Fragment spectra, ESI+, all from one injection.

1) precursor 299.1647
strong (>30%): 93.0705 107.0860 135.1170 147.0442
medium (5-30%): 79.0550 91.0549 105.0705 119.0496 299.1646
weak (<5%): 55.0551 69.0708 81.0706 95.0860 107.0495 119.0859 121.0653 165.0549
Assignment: C19H23O3+; most likely C19H22O3 as [M+H]+. No structure assigned. Class: Cinnamic acids and derivatives. (p = 0.79). Collision energy 27.5.
Assigned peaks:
  m/z 79.0550 C6H7+
  m/z 91.0549 C7H7+
  m/z 93.0705 C7H9+
  m/z 105.0705 C8H9+
  m/z 107.0495 C7H7O+
  m/z 107.0860 C8H11+
  m/z 119.0496 C8H7O+
  m/z 121.0653 C8H9O+
  m/z 135.1170 C10H15+
  m/z 147.0442 C9H7O2+
  m/z 165.0549 C9H9O3+
  m/z 299.1646 C19H23O3+ (precursor)
Possible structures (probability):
  CC1(C)C2CC=C(COC(=O)C=Cc3ccc(O)cc3)C1C2 as [M+H]+ (in silico): 15%
  C=CC(C)(O)CCC=C(C)COC(=O)C=Cc1ccc(O)cc1 as [M+H-H2O]+: 8%
  C=CC(=C)CCC=C(C)COC(=O)C=Cc1ccc(O)cc1 as [M+H]+: 3%
  not listed: 74%

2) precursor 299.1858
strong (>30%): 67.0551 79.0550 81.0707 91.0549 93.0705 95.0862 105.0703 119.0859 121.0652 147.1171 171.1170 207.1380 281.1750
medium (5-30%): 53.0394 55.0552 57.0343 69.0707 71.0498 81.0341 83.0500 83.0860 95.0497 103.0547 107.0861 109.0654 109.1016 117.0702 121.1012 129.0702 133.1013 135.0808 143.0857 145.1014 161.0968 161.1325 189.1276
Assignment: Ion formula C16H27O5+; adduct and structure open. (p = 0.99). Collision energy 27.5.
Assigned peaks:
  m/z 53.0394 C4H5+
  m/z 55.0552 C4H7+
  m/z 57.0343 C3H5O+
  m/z 67.0551 C5H7+
  m/z 69.0707 C5H9+
  m/z 71.0498 C4H7O+
  m/z 79.0550 C6H7+
  m/z 81.0341 C5H5O+
  m/z 81.0707 C6H9+
  m/z 83.0500 C5H7O+
  m/z 83.0860 C6H11+
  m/z 91.0549 C7H7+
  m/z 93.0705 C7H9+
  m/z 95.0497 C6H7O+
  m/z 95.0862 C7H11+
  m/z 103.0547 C8H7+
  m/z 105.0703 C8H9+
  m/z 107.0861 C8H11+
  m/z 109.0654 C7H9O+
  m/z 109.1016 C8H13+
  m/z 117.0702 C9H9+
  m/z 119.0859 C9H11+
  m/z 121.0652 C8H9O+
  m/z 121.1012 C9H13+
  m/z 129.0702 C10H9+
  m/z 133.1013 C10H13+
  m/z 135.0808 C9H11O+
  m/z 143.0857 C11H11+
  m/z 145.1014 C11H13+
  m/z 147.1171 C11H15+
  m/z 161.0968 C11H13O+
  m/z 161.1325 C12H17+
  m/z 171.1170 C13H15+
  m/z 189.1276 C13H17O+
  m/z 207.1380 C13H19O2+ (loss of C3H8O3)
  m/z 281.1750 C16H25O4+ (loss of H2O)

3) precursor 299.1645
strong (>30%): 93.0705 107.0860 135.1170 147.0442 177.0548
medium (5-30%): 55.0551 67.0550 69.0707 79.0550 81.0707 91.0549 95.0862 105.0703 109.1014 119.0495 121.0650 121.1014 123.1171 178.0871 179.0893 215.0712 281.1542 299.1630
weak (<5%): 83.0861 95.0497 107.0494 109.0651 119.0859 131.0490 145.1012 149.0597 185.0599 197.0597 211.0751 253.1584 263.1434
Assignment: Ion formula C19H23O3+; adduct and structure open. Class: Cinnamic acids and derivatives. (p = 1.00). Collision energy 27.5.
Assigned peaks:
  m/z 55.0551 C4H7+
  m/z 67.0550 C5H7+
  m/z 69.0707 C5H9+
  m/z 79.0550 C6H7+
  m/z 81.0707 C6H9+
  m/z 91.0549 C7H7+
  m/z 93.0705 C7H9+
  m/z 95.0497 C6H7O+
  m/z 95.0862 C7H11+
  m/z 105.0703 C8H9+
  m/z 107.0860 C8H11+
  m/z 109.1014 C8H13+
  m/z 119.0495 C8H7O+
  m/z 121.0650 C8H9O+
  m/z 121.1014 C9H13+
  m/z 123.1171 C9H15+
  m/z 131.0490 C9H7O+
  m/z 135.1170 C10H15+
  m/z 145.1012 C11H13+
  m/z 147.0442 C9H7O2+
  m/z 149.0597 C9H9O2+
  m/z 177.0548 C10H9O3+
  m/z 197.0597 C13H9O2+
  m/z 211.0751 C14H11O2+ (loss of C5H12O)
  m/z 215.0712 C13H11O3+ (loss of C6H12)
  m/z 263.1434 C19H19O+ (loss of 2 H2O)
  m/z 281.1542 C19H21O2+ (loss of H2O)
  m/z 299.1630 C19H23O3+ (precursor)

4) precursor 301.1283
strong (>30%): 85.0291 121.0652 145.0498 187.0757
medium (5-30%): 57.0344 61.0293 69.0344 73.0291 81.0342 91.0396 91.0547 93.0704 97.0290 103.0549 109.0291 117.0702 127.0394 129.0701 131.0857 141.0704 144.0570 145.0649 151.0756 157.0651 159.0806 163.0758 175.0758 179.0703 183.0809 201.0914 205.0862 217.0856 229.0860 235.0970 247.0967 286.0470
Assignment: Tentative: Salidroside (C14H20O7, [M+H]+), OCC1OC(OCCc2ccc(O)cc2)C(O)C(O)C1O, or a close isomer. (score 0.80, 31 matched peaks). Collision energy 27.5.
Assigned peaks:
  m/z 57.0344 C3H5O+
  m/z 61.0293 C2H5O2+
  m/z 69.0344 C4H5O+
  m/z 73.0291 C3H5O2+
  m/z 81.0342 C5H5O+
  m/z 85.0291 C4H5O2+
  m/z 91.0396 C3H7O3+
  m/z 91.0547 C7H7+
  m/z 93.0704 C7H9+
  m/z 97.0290 C5H5O2+
  m/z 109.0291 C6H5O2+
  m/z 117.0702 C9H9+
  m/z 121.0652 C8H9O+
  m/z 127.0394 C6H7O3+
  m/z 129.0701 C10H9+
  m/z 131.0857 C10H11+
  m/z 141.0704 C11H9+
  m/z 145.0498 C6H9O4+
  m/z 145.0649 C10H9O+
  m/z 151.0756 C9H11O2+
  m/z 157.0651 C11H9O+
  m/z 159.0806 C11H11O+
  m/z 175.0758 C11H11O2+
  m/z 183.0809 C13H11O+
  m/z 187.0757 C12H11O2+
  m/z 205.0862 C12H13O3+ (loss of C2H8O4)

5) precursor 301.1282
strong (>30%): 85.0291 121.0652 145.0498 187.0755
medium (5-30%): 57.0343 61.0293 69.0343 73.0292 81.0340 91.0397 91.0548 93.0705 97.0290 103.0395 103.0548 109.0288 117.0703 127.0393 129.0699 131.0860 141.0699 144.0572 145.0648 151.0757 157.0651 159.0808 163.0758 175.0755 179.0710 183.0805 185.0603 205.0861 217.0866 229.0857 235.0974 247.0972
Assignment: Formula C14H20O7, ion [M+H]+. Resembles Salidroside (OCC1OC(OCCc2ccc(O)cc2)C(O)C(O)C1O) but not peak for peak; possibly an isomer. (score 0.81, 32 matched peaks). Collision energy 27.5.
Assigned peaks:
  m/z 57.0343 C3H5O+
  m/z 61.0293 C2H5O2+
  m/z 69.0343 C4H5O+
  m/z 73.0292 C3H5O2+
  m/z 81.0340 C5H5O+
  m/z 85.0291 C4H5O2+
  m/z 91.0397 C3H7O3+
  m/z 91.0548 C7H7+
  m/z 93.0705 C7H9+
  m/z 97.0290 C5H5O2+
  m/z 103.0395 C4H7O3+
  m/z 109.0288 C6H5O2+
  m/z 117.0703 C9H9+
  m/z 121.0652 C8H9O+
  m/z 127.0393 C6H7O3+
  m/z 129.0699 C10H9+
  m/z 131.0860 C10H11+
  m/z 141.0699 C11H9+
  m/z 145.0498 C6H9O4+
  m/z 145.0648 C10H9O+
  m/z 151.0757 C9H11O2+
  m/z 157.0651 C11H9O+
  m/z 159.0808 C11H11O+
  m/z 175.0755 C11H11O2+
  m/z 183.0805 C13H11O+
  m/z 185.0603 C12H9O2+
  m/z 187.0755 C12H11O2+
  m/z 205.0861 C12H13O3+ (loss of C2H8O4)

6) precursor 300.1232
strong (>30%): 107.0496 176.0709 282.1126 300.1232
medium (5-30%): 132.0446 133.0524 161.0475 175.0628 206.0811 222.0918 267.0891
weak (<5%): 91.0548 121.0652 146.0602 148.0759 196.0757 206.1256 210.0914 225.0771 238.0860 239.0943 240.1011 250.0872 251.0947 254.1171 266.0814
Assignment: Ion formula C17H18NO4+; adduct and structure open. (p = 0.99). Collision energy 27.5.
Assigned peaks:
  m/z 91.0548 C7H7+
  m/z 107.0496 C7H7O+
  m/z 121.0652 C8H9O+
  m/z 132.0446 C8H6NO+
  m/z 133.0524 C8H7NO+•
  m/z 146.0602 C9H8NO+
  m/z 176.0709 C10H10NO2+
  m/z 206.0811 C11H12NO3+ (loss of C6H6O)
  m/z 222.0918 C15H12NO+ (loss of C2H6O3)
  m/z 238.0860 C15H12NO2+ (loss of C2H6O2)
  m/z 267.0891 C16H13NO3+•
  m/z 282.1126 C17H16NO3+ (loss of H2O)
  m/z 300.1232 C17H18NO4+ (precursor)

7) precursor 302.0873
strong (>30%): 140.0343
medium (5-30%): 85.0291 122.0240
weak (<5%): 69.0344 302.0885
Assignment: Ion formula C12H16NO8+; adduct and structure open. (p = 1.00). Collision energy 27.5.
Assigned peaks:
  m/z 85.0291 C4H5O2+
  m/z 122.0240 C6H4NO2+
  m/z 140.0343 C6H6NO3+
  m/z 302.0885 C12H16NO8+ (precursor)

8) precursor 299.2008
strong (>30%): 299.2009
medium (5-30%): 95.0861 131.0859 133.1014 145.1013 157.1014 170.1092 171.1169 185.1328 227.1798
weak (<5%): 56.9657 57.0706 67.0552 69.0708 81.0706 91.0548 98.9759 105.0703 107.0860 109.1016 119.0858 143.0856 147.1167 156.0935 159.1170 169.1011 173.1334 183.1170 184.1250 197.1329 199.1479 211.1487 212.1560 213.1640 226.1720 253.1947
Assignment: Ion formula C20H27O2+; adduct and structure open. (p = 1.00). Collision energy 27.5.
Assigned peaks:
  m/z 57.0706 C4H9+
  m/z 67.0552 C5H7+
  m/z 69.0708 C5H9+
  m/z 81.0706 C6H9+
  m/z 91.0548 C7H7+
  m/z 95.0861 C7H11+
  m/z 105.0703 C8H9+
  m/z 107.0860 C8H11+
  m/z 109.1016 C8H13+
  m/z 119.0858 C9H11+
  m/z 131.0859 C10H11+
  m/z 133.1014 C10H13+
  m/z 143.0856 C11H11+
  m/z 145.1013 C11H13+
  m/z 147.1167 C11H15+
  m/z 156.0935 C12H12+•
  m/z 157.1014 C12H13+
  m/z 159.1170 C12H15+
  m/z 169.1011 C13H13+
  m/z 170.1092 C13H14+•
  m/z 171.1169 C13H15+
  m/z 173.1334 C13H17+
  m/z 183.1170 C14H15+
  m/z 185.1328 C14H17+
  m/z 197.1329 C15H17+
  m/z 199.1479 C15H19+
  m/z 211.1487 C16H19+ (loss of C4H8O2)
  m/z 212.1560 C16H20+•
  m/z 213.1640 C16H21+ (loss of C4H6O2)
  m/z 226.1720 C17H22+•
  m/z 227.1798 C17H23+ (loss of C3H4O2)
  m/z 299.2009 C20H27O2+ (precursor)

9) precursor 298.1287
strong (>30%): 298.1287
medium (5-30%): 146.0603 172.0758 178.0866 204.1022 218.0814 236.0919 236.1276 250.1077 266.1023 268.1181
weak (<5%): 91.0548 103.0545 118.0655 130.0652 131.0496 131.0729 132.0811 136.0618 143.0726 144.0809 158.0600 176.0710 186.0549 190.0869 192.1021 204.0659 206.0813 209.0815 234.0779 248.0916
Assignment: C14H20NO6+; most likely C14H19NO6 as [M+H]+. No structure assigned. (p = 0.85). Collision energy 27.5.
Assigned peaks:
  m/z 103.0545 C8H7+
  m/z 118.0655 C8H8N+
  m/z 130.0652 C9H8N+
  m/z 144.0809 C10H10N+
  m/z 146.0603 C9H8NO+
  m/z 158.0600 C10H8NO+
  m/z 172.0758 C11H10NO+
  m/z 176.0710 C10H10NO2+
  m/z 178.0866 C10H12NO2+
  m/z 186.0549 C11H8NO2+
  m/z 190.0869 C11H12NO2+
  m/z 192.1021 C11H14NO2+
  m/z 204.0659 C11H10NO3+ (loss of C3H10O3)
  m/z 204.1022 C12H14NO2+ (loss of C2H6O4)
  m/z 218.0814 C12H12NO3+ (loss of C2H8O3)
  m/z 236.0919 C12H14NO4+ (loss of C2H6O2)
  m/z 248.0916 C13H14NO4+ (loss of CH6O2)
  m/z 250.1077 C13H16NO4+ (loss of CH4O2)
  m/z 266.1023 C13H16NO5+ (loss of CH4O)
  m/z 268.1181 C13H18NO5+ (loss of CH2O)
  m/z 298.1287 C14H20NO6+ (precursor)
Possible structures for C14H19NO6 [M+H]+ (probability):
  COC(=O)c1cc(C(=O)OC)cc(N(CCO)CCO)c1: 15%
  not listed: 85%

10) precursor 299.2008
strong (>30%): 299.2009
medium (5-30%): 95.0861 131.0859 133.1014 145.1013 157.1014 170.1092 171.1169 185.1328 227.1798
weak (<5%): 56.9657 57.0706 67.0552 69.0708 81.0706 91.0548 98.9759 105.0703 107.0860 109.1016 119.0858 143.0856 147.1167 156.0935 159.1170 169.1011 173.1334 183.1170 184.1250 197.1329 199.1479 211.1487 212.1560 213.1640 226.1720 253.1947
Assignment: Ion formula C20H27O2+; adduct and structure open. (p = 1.00). Collision energy 27.5.
Assigned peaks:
  m/z 57.0706 C4H9+
  m/z 67.0552 C5H7+
  m/z 69.0708 C5H9+
  m/z 81.0706 C6H9+
  m/z 91.0548 C7H7+
  m/z 95.0861 C7H11+
  m/z 105.0703 C8H9+
  m/z 107.0860 C8H11+
  m/z 109.1016 C8H13+
  m/z 119.0858 C9H11+
  m/z 131.0859 C10H11+
  m/z 133.1014 C10H13+
  m/z 143.0856 C11H11+
  m/z 145.1013 C11H13+
  m/z 147.1167 C11H15+
  m/z 156.0935 C12H12+•
  m/z 157.1014 C12H13+
  m/z 159.1170 C12H15+
  m/z 169.1011 C13H13+
  m/z 170.1092 C13H14+•
  m/z 171.1169 C13H15+
  m/z 173.1334 C13H17+
  m/z 183.1170 C14H15+
  m/z 185.1328 C14H17+
  m/z 197.1329 C15H17+
  m/z 199.1479 C15H19+
  m/z 211.1487 C16H19+ (loss of C4H8O2)
  m/z 212.1560 C16H20+•
  m/z 213.1640 C16H21+ (loss of C4H6O2)
  m/z 226.1720 C17H22+•
  m/z 227.1798 C17H23+ (loss of C3H4O2)
  m/z 299.2009 C20H27O2+ (precursor)

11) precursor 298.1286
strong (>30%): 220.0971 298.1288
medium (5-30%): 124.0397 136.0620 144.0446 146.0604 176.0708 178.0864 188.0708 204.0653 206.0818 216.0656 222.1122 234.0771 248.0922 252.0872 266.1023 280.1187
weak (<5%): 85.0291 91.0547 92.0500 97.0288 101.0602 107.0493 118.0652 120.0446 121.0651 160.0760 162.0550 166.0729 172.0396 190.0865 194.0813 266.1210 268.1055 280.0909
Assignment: C14H20NO6+; most likely C14H19NO6 as [M+H]+. No structure assigned. (p = 0.72). Collision energy 27.5.
Assigned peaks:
  m/z 85.0291 C4H5O2+
  m/z 91.0547 C7H7+
  m/z 92.0500 C6H6N+
  m/z 97.0288 C5H5O2+
  m/z 101.0602 C5H9O2+
  m/z 107.0493 C7H7O+
  m/z 118.0652 C8H8N+
  m/z 120.0446 C7H6NO+
  m/z 121.0651 C8H9O+
  m/z 124.0397 C6H6NO2+
  m/z 144.0446 C9H6NO+
  m/z 146.0604 C9H8NO+
  m/z 160.0760 C10H10NO+
  m/z 162.0550 C9H8NO2+
  m/z 176.0708 C10H10NO2+
  m/z 178.0864 C10H12NO2+
  m/z 188.0708 C11H10NO2+
  m/z 190.0865 C11H12NO2+
  m/z 194.0813 C10H12NO3+
  m/z 204.0653 C11H10NO3+ (loss of C3H10O3)
  m/z 206.0818 C11H12NO3+ (loss of C3H8O3)
  m/z 216.0656 C12H10NO3+ (loss of C2H10O3)
  m/z 220.0971 C12H14NO3+ (loss of C2H6O3)
  m/z 222.1122 C12H16NO3+ (loss of C2H4O3)
  m/z 234.0771 C12H12NO4+ (loss of C2H8O2)
  m/z 248.0922 C13H14NO4+ (loss of CH6O2)
  m/z 252.0872 C12H14NO5+ (loss of C2H6O)
  m/z 266.1023 C13H16NO5+ (loss of CH4O)
  m/z 280.1187 C14H18NO5+ (loss of H2O)
  m/z 298.1288 C14H20NO6+ (precursor)

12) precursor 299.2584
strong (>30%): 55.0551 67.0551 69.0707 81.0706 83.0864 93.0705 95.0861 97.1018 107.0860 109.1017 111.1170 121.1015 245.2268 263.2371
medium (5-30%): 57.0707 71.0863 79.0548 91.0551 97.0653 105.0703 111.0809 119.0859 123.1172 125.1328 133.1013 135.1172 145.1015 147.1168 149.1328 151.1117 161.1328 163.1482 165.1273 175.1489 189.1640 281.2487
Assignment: Ion formula C18H35O3+; adduct and structure open. (p = 1.00). Collision energy 27.5.
Assigned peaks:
  m/z 55.0551 C4H7+
  m/z 57.0707 C4H9+
  m/z 67.0551 C5H7+
  m/z 69.0707 C5H9+
  m/z 71.0863 C5H11+
  m/z 79.0548 C6H7+
  m/z 81.0706 C6H9+
  m/z 83.0864 C6H11+
  m/z 91.0551 C7H7+
  m/z 93.0705 C7H9+
  m/z 95.0861 C7H11+
  m/z 97.0653 C6H9O+
  m/z 97.1018 C7H13+
  m/z 105.0703 C8H9+
  m/z 107.0860 C8H11+
  m/z 109.1017 C8H13+
  m/z 111.0809 C7H11O+
  m/z 111.1170 C8H15+
  m/z 119.0859 C9H11+
  m/z 121.1015 C9H13+
  m/z 123.1172 C9H15+
  m/z 125.1328 C9H17+
  m/z 133.1013 C10H13+
  m/z 135.1172 C10H15+
  m/z 145.1015 C11H13+
  m/z 147.1168 C11H15+
  m/z 149.1328 C11H17+
  m/z 151.1117 C10H15O+
  m/z 161.1328 C12H17+
  m/z 163.1482 C12H19+
  m/z 245.2268 C18H29+ (loss of 3 H2O)
  m/z 263.2371 C18H31O+ (loss of 2 H2O)
  m/z 281.2487 C18H33O2+ (loss of H2O)

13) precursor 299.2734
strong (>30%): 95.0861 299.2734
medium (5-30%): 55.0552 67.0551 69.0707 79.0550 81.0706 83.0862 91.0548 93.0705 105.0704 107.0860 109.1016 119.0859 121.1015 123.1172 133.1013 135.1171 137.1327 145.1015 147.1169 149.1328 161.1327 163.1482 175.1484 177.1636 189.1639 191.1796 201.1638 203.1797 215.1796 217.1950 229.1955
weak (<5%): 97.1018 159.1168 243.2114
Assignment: Ion formula C22H35+; adduct and structure open. (p = 0.98). Collision energy 27.5.
Assigned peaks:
  m/z 55.0552 C4H7+
  m/z 67.0551 C5H7+
  m/z 69.0707 C5H9+
  m/z 79.0550 C6H7+
  m/z 81.0706 C6H9+
  m/z 83.0862 C6H11+
  m/z 91.0548 C7H7+
  m/z 93.0705 C7H9+
  m/z 95.0861 C7H11+
  m/z 97.1018 C7H13+
  m/z 105.0704 C8H9+
  m/z 107.0860 C8H11+
  m/z 109.1016 C8H13+
  m/z 119.0859 C9H11+
  m/z 121.1015 C9H13+
  m/z 123.1172 C9H15+
  m/z 133.1013 C10H13+
  m/z 135.1171 C10H15+
  m/z 137.1327 C10H17+
  m/z 145.1015 C11H13+
  m/z 147.1169 C11H15+
  m/z 149.1328 C11H17+
  m/z 159.1168 C12H15+
  m/z 161.1327 C12H17+
  m/z 163.1482 C12H19+
  m/z 175.1484 C13H19+
  m/z 177.1636 C13H21+
  m/z 189.1639 C14H21+
  m/z 191.1796 C14H23+
  m/z 201.1638 C15H21+ (loss of C7H14)
  m/z 203.1797 C15H23+ (loss of C7H12)
  m/z 215.1796 C16H23+ (loss of C6H12)
  m/z 217.1950 C16H25+ (loss of C6H10)
  m/z 229.1955 C17H25+ (loss of C5H10)
  m/z 243.2114 C18H27+ (loss of C4H8)
  m/z 299.2734 C22H35+ (precursor)

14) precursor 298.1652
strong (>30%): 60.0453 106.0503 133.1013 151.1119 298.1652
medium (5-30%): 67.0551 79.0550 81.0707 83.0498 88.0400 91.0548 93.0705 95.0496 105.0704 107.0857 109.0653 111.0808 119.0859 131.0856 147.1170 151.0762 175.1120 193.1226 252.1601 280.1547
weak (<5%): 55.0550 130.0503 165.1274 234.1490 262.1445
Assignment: C15H24NO5+; most likely C15H23NO5 as [M+H]+. No structure assigned. (p = 0.92). Collision energy 27.5.
Assigned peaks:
  m/z 60.0453 C2H6NO+
  m/z 67.0551 C5H7+
  m/z 79.0550 C6H7+
  m/z 81.0707 C6H9+
  m/z 83.0498 C5H7O+
  m/z 88.0400 C3H6NO2+
  m/z 91.0548 C7H7+
  m/z 93.0705 C7H9+
  m/z 95.0496 C6H7O+
  m/z 105.0704 C8H9+
  m/z 106.0503 C3H8NO3+
  m/z 107.0857 C8H11+
  m/z 109.0653 C7H9O+
  m/z 111.0808 C7H11O+
  m/z 119.0859 C9H11+
  m/z 130.0503 C5H8NO3+
  m/z 131.0856 C10H11+
  m/z 133.1013 C10H13+
  m/z 147.1170 C11H15+
  m/z 151.0762 C9H11O2+
  m/z 151.1119 C10H15O+
  m/z 165.1274 C11H17O+
  m/z 175.1120 C12H15O+
  m/z 193.1226 C12H17O2+
  m/z 252.1601 C14H22NO3+ (loss of CH2O2)
  m/z 280.1547 C15H22NO4+ (loss of H2O)
  m/z 298.1652 C15H24NO5+ (precursor)
Possible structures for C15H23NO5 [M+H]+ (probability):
  CCC=CCC1C(=O)CCC1CC(=O)NC(CO)C(=O)O (in silico): 18%
  not listed: 82%

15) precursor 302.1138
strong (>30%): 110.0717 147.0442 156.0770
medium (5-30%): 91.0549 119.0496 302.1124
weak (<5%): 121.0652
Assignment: C15H16N3O4+; most likely C15H15N3O4 as [M+H]+. No structure assigned. (p = 0.98). Collision energy 27.5.
Assigned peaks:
  m/z 91.0549 C7H7+
  m/z 110.0717 C5H8N3+
  m/z 119.0496 C8H7O+
  m/z 147.0442 C9H7O2+
  m/z 156.0770 C6H10N3O2+
  m/z 302.1124 C15H16N3O4+ (precursor)
Possible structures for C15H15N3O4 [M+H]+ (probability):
  O=C(C=Cc1ccc(O)cc1)NC(Cc1cnc[nH]1)C(=O)O (in silico): 13%
  not listed: 87%

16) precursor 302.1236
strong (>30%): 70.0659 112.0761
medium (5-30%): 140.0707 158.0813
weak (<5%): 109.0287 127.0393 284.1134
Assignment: Ion formula C13H20NO7+; adduct and structure open. (p = 1.00). Collision energy 27.5.
Assigned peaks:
  m/z 70.0659 C4H8N+
  m/z 112.0761 C6H10NO+
  m/z 140.0707 C7H10NO2+
  m/z 158.0813 C7H12NO3+

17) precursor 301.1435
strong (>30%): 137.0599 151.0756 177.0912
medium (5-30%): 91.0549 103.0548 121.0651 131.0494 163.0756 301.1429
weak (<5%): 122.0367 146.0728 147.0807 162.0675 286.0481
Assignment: Ion formula C18H21O4+; adduct and structure open. (p = 0.99). Collision energy 27.5.
Assigned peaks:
  m/z 91.0549 C7H7+
  m/z 103.0548 C8H7+
  m/z 121.0651 C8H9O+
  m/z 131.0494 C9H7O+
  m/z 137.0599 C8H9O2+
  m/z 147.0807 C10H11O+
  m/z 151.0756 C9H11O2+
  m/z 163.0756 C10H11O2+
  m/z 177.0912 C11H13O2+
  m/z 301.1429 C18H21O4+ (precursor)

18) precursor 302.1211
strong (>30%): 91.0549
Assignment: Ion formula C17H20NO2S+; adduct and structure open. (p = 0.94). Collision energy 27.5.
Assigned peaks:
  m/z 91.0549 C7H7+

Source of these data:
Source given for the study: Osmanthus fragrans
Acquired on: Q Exactive
Study: Reference metabolome of Osmanthus fragrans, several tissues, redundant spectra removed
